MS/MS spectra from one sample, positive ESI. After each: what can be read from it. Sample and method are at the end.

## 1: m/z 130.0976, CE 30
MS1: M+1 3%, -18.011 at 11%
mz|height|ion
55.055|14|C4H7+ (CH5N3O lost)
57.070|18|C4H9+ (CH3N3O lost)
60.056|12|
70.065|100|C4H8N+ (CH4N2O lost)
71.049|16|C4H7O+ (CH5N3 lost)
74.096|20|C4H12N+ (CN2O lost)
82.065|26|
84.044|55|C4H6NO+ (CH6N2 lost)
112.087|22|C5H10N3+ (H2O lost)
130.097|26|C5H12N3O+ (precursor)
Assignment: Ion formula C5H12N3O+; adduct and structure open. Estimated probability 1.00. Eluted at 5.7 min.
Chance of each structure: 4-guanidinobutanal, N=C(N)NCCCC=O as [M+H]+, p=0.35; 1-(diaminomethylidene)pyrrolidin-1-ium-2-ol, NC(N)=[N+]1CCCC1O as [M+H]+, p=0.05; not listed, p=0.60

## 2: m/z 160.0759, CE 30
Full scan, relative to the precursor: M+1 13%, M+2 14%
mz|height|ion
70.065|3|
95.049|10|C6H7O+ (C4H3N lost)
105.045|4|
117.057|37|C8H7N+•
128.049|26|C9H6N+ (CH4O lost)
129.057|9|
142.996|7|
145.052|100|C9H7NO+•
146.060|10|C9H8NO+ (CH2 lost)
160.076|93|C10H10NO+ (precursor)
Assignment: Ion formula C10H10NO+; adduct and structure open. Estimated probability 0.99. Eluted at 5.7 min.

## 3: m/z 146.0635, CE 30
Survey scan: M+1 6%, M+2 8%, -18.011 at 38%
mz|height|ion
55.052|9|
55.055|48|C4H7+ (C2H5NOS lost)
61.011|62|C2H5S+ (C4H7NO lost)
65.005|12|CH5OS+ (C5H7N lost)
75.026|16|C3H7S+ (C3H5NO lost)
82.065|40|C5H8N+ (CH4OS lost)
87.026|52|C4H7S+ (C2H5NO lost)
98.060|15|C5H8NO+ (CH4S lost)
101.042|38|C5H9S+ (CH3NO lost)
146.063|100|C6H12NOS+ (precursor)
Assignment: Ion formula C6H12NOS+; adduct and structure open. Estimated probability 0.99. Eluted at 5.8 min.

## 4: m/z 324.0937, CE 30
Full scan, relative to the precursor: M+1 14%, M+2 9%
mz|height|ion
69.034|1|
82.065|7|C5H8N+
85.029|2|
87.026|5|C4H7S+
114.037|3|
130.069|6|C6H12NS+
131.053|2|
159.011|2|
162.041|100|C6H12NS2+
324.094|15|C12H22NO5S2+ (precursor)
Assignment: Tentative composition C12H22NO5S2+. Estimated probability 0.84. Eluted at 5.7 min.

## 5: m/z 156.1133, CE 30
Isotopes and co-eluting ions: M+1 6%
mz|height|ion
57.045|1|
69.045|2|
83.086|1|
84.081|14|C5H10N+ (C2H4N2O lost)
111.092|100|C6H11N2+ (CH3NO lost)
112.076|6|C6H10NO+ (CH4N2 lost)
156.113|18|C7H14N3O+ (precursor)
Assignment: Ion formula C7H14N3O+; adduct and structure open. Estimated probability 0.98. Eluted at 5.7 min.

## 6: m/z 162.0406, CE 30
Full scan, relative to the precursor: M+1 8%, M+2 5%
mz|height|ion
54.034|2|
55.055|34|C4H7+
80.983|24|CH5S2+ (C5H7N lost)
82.065|100|C5H8N+ (CH4S2 lost)
87.026|2|
97.011|3|
100.076|1|
114.037|8|C5H8NS+ (CH4S lost)
162.041|21|C6H12NS2+ (precursor)
Assignment: Ion formula C6H12NS2+; adduct and structure open. Estimated probability 0.99. Eluted at 5.7 min.

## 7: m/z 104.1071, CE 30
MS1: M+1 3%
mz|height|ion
58.065|3|C3H8N+ (C2H6O lost)
60.081|27|C3H10N+ (C2H4O lost)
62.929|1|
104.107|100|C5H14NO+ (precursor)
Assignment: Ion formula C5H14NO+; adduct and structure open. Likely class: Organonitrogen compounds. May be an in-source fragment. Estimated probability 1.00. Eluted at 5.7 min.

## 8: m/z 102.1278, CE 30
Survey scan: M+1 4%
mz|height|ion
54.034|1|
56.050|1|
58.065|9|C3H8N+ (C3H8 lost)
59.073|2|
60.045|1|
60.081|1|
72.081|3|C4H10N+ (C2H6 lost)
74.060|1|
74.097|19|C4H12N+ (C2H4 lost)
102.128|100|C6H16N+ (precursor)
Assignment: Ion C6H16N+, likely [M+H]+ of C6H15N; structure open. Likely class: Organonitrogen compounds. Estimated probability 0.91. Eluted at 5.7 min.
Chance of each structure for C6H15N [M+H]+: Triethylamine, CCN(CC)CC, p=0.45; not listed, p=0.55

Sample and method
Source: Arabidopsis thaliana
MS platform: Thermo Q Exactive HF hybrid Orbitrap
Method: HILIC amide, positive mode
Material: plant tissue
Title: Arabidopsis Nit1 knockout metabolomics
